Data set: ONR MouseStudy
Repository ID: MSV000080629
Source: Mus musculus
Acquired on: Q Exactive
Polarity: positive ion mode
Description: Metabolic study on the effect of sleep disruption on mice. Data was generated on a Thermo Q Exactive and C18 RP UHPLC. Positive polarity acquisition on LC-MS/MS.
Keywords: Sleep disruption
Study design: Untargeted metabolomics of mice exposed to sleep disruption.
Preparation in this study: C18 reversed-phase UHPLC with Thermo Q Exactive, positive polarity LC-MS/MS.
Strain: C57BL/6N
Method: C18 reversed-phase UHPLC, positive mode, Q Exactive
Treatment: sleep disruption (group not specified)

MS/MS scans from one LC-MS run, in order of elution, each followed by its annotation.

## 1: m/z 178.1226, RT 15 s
{58.066, 22} [C3H8N+] {70.065, 14} [C4H8N+] {72.081, 12} [C4H10N+] {73.029, 15} {74.060, 9} [C3H8NO+] {84.081, 38} [C5H10N+ loss of C6H6O] {91.054, 12} [C7H7+ loss of C4H9NO] {119.049, 53} [C8H7O+ loss of C3H9N] {131.019, 13} {132.066, 11} {143.019, 10} {155.019, 11} {172.952, 22} {178.123, 100} [C11H16NO+ precursor]
-> Composition C11H16NO+; not identified further. Confidence 0.99.

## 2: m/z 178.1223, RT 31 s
{58.066, 22} [C3H8N+] {70.066, 3} [C4H8N+] {84.081, 12} [C5H10N+ loss of C6H6O] {86.097, 9} [C5H12N+ loss of C6H4O] {91.054, 13} [C7H7+ loss of C4H9NO] {118.032, 3} {119.049, 49} [C8H7O+ loss of C3H9N] {120.052, 4} {128.950, 2} {129.102, 3} {145.028, 3} {147.044, 3} {160.076, 12} {178.123, 100} [C11H16NO+ precursor]
-> Composition C11H16NO+; not identified further. Confidence 1.00.
Ranked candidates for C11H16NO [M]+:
- 0.38 (2-formylphenyl)methyl-trimethylazanium, C[N+](C)(C)Cc1ccccc1C=O
- 0.18 (3-formylphenyl)methyl-trimethylazanium, C[N+](C)(C)Cc1cccc(C=O)c1
- 0.08 trimethyl(phenacyl)azanium, C[N+](C)(C)CC(=O)c1ccccc1
- 0.05 (4-formylphenyl)methyl-trimethylazanium, C[N+](C)(C)Cc1ccc(C=O)cc1
- 0.31 not listed

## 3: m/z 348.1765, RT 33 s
{72.081, 23} [C4H10N+] {86.097, 100} [C5H12N+] {100.076, 14} [C5H10NO+] {130.050, 11} [C5H8NO3+] {148.060, 16} [C5H10NO4+] {173.129, 62} [C8H17N2O2+] {186.112, 13} [C9H16NO3+] {187.144, 11} [C9H19N2O2+] {201.123, 30} [C9H17N2O3+] {217.082, 13} [C8H13N2O5+] {229.119, 11} [C10H17N2O4+] {295.165, 18} {303.145, 24} {331.139, 15}
-> Ion C14H26N3O7+, likely [M+H]+ of C14H25N3O7; structure open. Confidence 0.97.
Ranked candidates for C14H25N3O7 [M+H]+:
- 0.14 Leu-Ser-Glu, CC(C)CC(N)C(=O)NC(CO)C(=O)NC(CCC(=O)O)C(=O)O
- 0.86 not listed

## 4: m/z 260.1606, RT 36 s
{83.061, 43} [C4H7N2+] {84.045, 52} [C4H6NO+] {84.081, 9} [C5H10N+] {86.097, 98} [C5H12N+] {101.071, 8} [C4H9N2O+] {129.066, 20} [C5H9N2O2+] {132.102, 53} [C6H14NO2+] {143.118, 21} [C7H15N2O+] {196.145, 19} [C10H18N3O+ loss of CH2O2 + H2O] {197.128, 87} [C10H17N2O2+ loss of CH5NO2] {198.132, 8} {242.150, 100} [C11H20N3O3+ loss of H2O] {243.134, 49} [C11H19N2O4+ loss of NH3] {243.154, 11}
-> Ion C11H22N3O4+, likely [M+H]+ of C11H21N3O4; structure open. Likely class: Carboxylic acids and derivatives. Confidence 0.99.
Ranked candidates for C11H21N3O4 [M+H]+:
- 0.10 Gln-Ile, CCC(C)C(NC(=O)C(N)CCC(N)=O)C(=O)O
- 0.06 Gln-Leu, CC(C)CC(NC(=O)C(N)CCC(N)=O)C(=O)O
- 0.84 not listed

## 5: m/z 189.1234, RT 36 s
{69.070, 4} [C5H9+] {70.065, 1} {75.056, 23} [C2H7N2O+] {84.081, 2} {86.097, 100} [C5H12N+] {87.100, 5} {120.081, 4} {121.966, 5} {132.102, 55} [C6H14NO2+ loss of C2H3NO] {133.106, 4} {143.118, 71} [C7H15N2O+ loss of CH2O2] {144.122, 6} {172.097, 1} {189.123, 3} [C8H17N2O3+ precursor]
-> Ion C8H17N2O3+, likely [M+H]+ of C8H16N2O3; structure open. Likely class: Carboxylic acids and derivatives. Confidence 0.96.
Ranked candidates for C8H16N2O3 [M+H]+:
- 0.15 Gly-Ile, CCC(C)C(NC(=O)CN)C(=O)O
- 0.12 Gly-Leu, CC(C)CC(NC(=O)CN)C(=O)O
- 0.73 not listed

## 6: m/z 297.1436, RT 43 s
{84.081, 16} [C5H10N+] {120.081, 16} [C8H10N+] {126.055, 13} [C6H8NO2+] {130.086, 9} [C6H12NO2+] {192.029, 35} {192.102, 27} [C11H14NO2+] {218.045, 9} {232.061, 12} {234.112, 37} [C13H16NO3+ loss of CH5NO2] {244.060, 11} {262.071, 31} {262.107, 19} [C14H16NO4+ loss of H2O + NH3] {280.117, 43} [C14H18NO5+ loss of NH3] {297.144, 100} [C14H21N2O5+ precursor]
-> Ion formula probably C14H21N2O5+. Confidence 0.70.

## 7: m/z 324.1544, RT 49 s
{60.056, 18} {70.065, 94} [C4H8N+] {72.081, 9} [C4H10N+] {84.045, 17} [C4H6NO+] {84.081, 16} [C5H10N+] {86.097, 10} [C5H12N+] {102.091, 20} [C5H12NO+] {116.071, 100} [C5H10NO2+] {127.086, 9} [C6H11N2O+] {178.059, 8} {181.097, 62} [C9H13N2O2+] {208.082, 11} {209.092, 31} [C10H13N2O3+] {324.153, 27} [C15H22N3O5+ precursor]
-> Ion C15H22N3O5+, likely [M+H]+ of C15H21N3O5; structure open. Confidence 0.93.
Ranked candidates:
- 0.23 O=C1CCC(C(=O)N2CCCC2C(=O)N2CCCC2C(=O)O)N1 as [M+H]+ (in silico)
- 0.05 Glu-Pro-Pro, NC(CCC(=O)O)C(=O)N1CCCC1C(=O)N1CCCC1C(=O)O as [M+H-H2O]+
- 0.72 not listed

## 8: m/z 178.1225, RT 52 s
{56.050, 3} [C3H6N+] {58.066, 21} [C3H8N+] {61.011, 2} {84.045, 4} [C4H6NO+ loss of C7H10] {84.081, 2} {91.054, 11} [C7H7+ loss of C4H9NO] {104.053, 7} {119.049, 49} [C8H7O+ loss of C3H9N] {120.052, 4} {128.951, 4} {130.050, 6} {133.032, 3} {146.961, 2} {178.123, 100} [C11H16NO+ precursor]
-> Composition C11H16NO+; not identified further. Confidence 1.00.
Ranked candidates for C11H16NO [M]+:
- 0.17 (3-formylphenyl)methyl-trimethylazanium, C[N+](C)(C)Cc1cccc(C=O)c1
- 0.17 (2-formylphenyl)methyl-trimethylazanium, C[N+](C)(C)Cc1ccccc1C=O
- 0.16 trimethyl(phenacyl)azanium, C[N+](C)(C)CC(=O)c1ccccc1
- 0.04 (4-formylphenyl)methyl-trimethylazanium, C[N+](C)(C)Cc1ccc(C=O)cc1
- 0.46 not listed

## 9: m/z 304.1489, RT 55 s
{70.029, 16} [C3H4NO+] {72.081, 24} [C4H10N+] {86.097, 100} [C5H12N+] {116.071, 15} [C5H10NO2+] {127.050, 22} [C5H7N2O2+] {132.102, 47} [C6H14NO2+] {143.118, 22} [C7H15N2O+] {145.061, 33} [C5H9N2O3+] {159.113, 46} [C7H15N2O2+] {173.056, 26} [C6H9N2O4+] {189.124, 12} [C8H17N2O3+] {217.134, 12} {240.134, 25} [C11H18N3O3+ loss of CH2O2 + H2O] {245.128, 50}
-> Ion C12H22N3O6+, likely [M+H]+ of C12H21N3O6; structure open. Likely class: Polypeptides. Confidence 0.96.
Ranked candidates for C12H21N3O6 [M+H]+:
- 0.14 Asp-Gly-Leu, CC(C)CC(NC(=O)CNC(=O)C(N)CC(=O)O)C(=O)O
- 0.08 Asp-Gly-Ile, CCC(C)C(NC(=O)CNC(=O)C(N)CC(=O)O)C(=O)O
- 0.78 not listed

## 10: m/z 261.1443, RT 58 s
{69.070, 4} {84.045, 26} [C4H6NO+] {84.081, 3} {86.097, 100} [C5H12N+] {87.100, 5} {102.055, 3} [C4H8NO2+] {130.050, 14} [C5H8NO3+] {132.102, 60} [C6H14NO2+] {133.106, 5} {170.117, 3} [C9H16NO2+ loss of C2H5NO3] {189.123, 3} {198.112, 15} [C10H16NO3+ loss of CH5NO2] {244.118, 11} [C11H18NO5+ loss of NH3] {261.144, 12} [C11H21N2O5+ precursor]
-> [M+H]+ of gamma-Glutamylleucine (C11H20N2O5); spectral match. CC(C)CC(NC(=O)CCC(N)C(=O)O)C(=O)O Isomers are not excluded. Class: Carboxylic acids and derivatives.

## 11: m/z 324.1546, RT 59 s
{60.056, 25} {70.065, 92} [C4H8N+] {72.081, 17} [C4H10N+] {84.045, 23} [C4H6NO+] {84.081, 32} [C5H10N+] {86.097, 23} [C5H12N+] {116.071, 100} [C5H10NO2+] {120.081, 23} [C8H10N+] {130.086, 16} [C6H12NO2+] {154.050, 10} [C7H8NO3+] {166.061, 43} [C7H8N3O2+] {177.102, 13} [C10H13N2O+] {181.097, 50} [C9H13N2O2+] {209.092, 31} [C10H13N2O3+]
-> Ion C15H22N3O5+, likely [M+H]+ of C15H21N3O5; structure open. Confidence 0.88.
Ranked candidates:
- 0.23 O=C1CCC(C(=O)N2CCCC2C(=O)N2CCCC2C(=O)O)N1 as [M+H]+ (in silico)
- 0.05 Glu-Pro-Pro, NC(CCC(=O)O)C(=O)N1CCCC1C(=O)N1CCCC1C(=O)O as [M+H-H2O]+
- 0.72 not listed

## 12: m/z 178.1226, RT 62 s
{55.935, 1} {58.066, 21} [C3H8N+] {59.073, 2} {70.066, 1} {84.081, 1} {91.054, 12} [C7H7+ loss of C4H9NO] {119.049, 46} [C8H7O+ loss of C3H9N] {120.052, 5} {128.951, 3} {135.945, 1} {145.028, 1} {146.961, 3} {147.044, 1} {178.123, 100} [C11H16NO+ precursor]
-> Composition C11H16NO+; not identified further. Confidence 1.00.
Ranked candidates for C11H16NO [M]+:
- 0.18 (3-formylphenyl)methyl-trimethylazanium, C[N+](C)(C)Cc1cccc(C=O)c1
- 0.18 (2-formylphenyl)methyl-trimethylazanium, C[N+](C)(C)Cc1ccccc1C=O
- 0.16 trimethyl(phenacyl)azanium, C[N+](C)(C)CC(=O)c1ccccc1
- 0.04 (4-formylphenyl)methyl-trimethylazanium, C[N+](C)(C)Cc1ccc(C=O)cc1
- 0.44 not listed
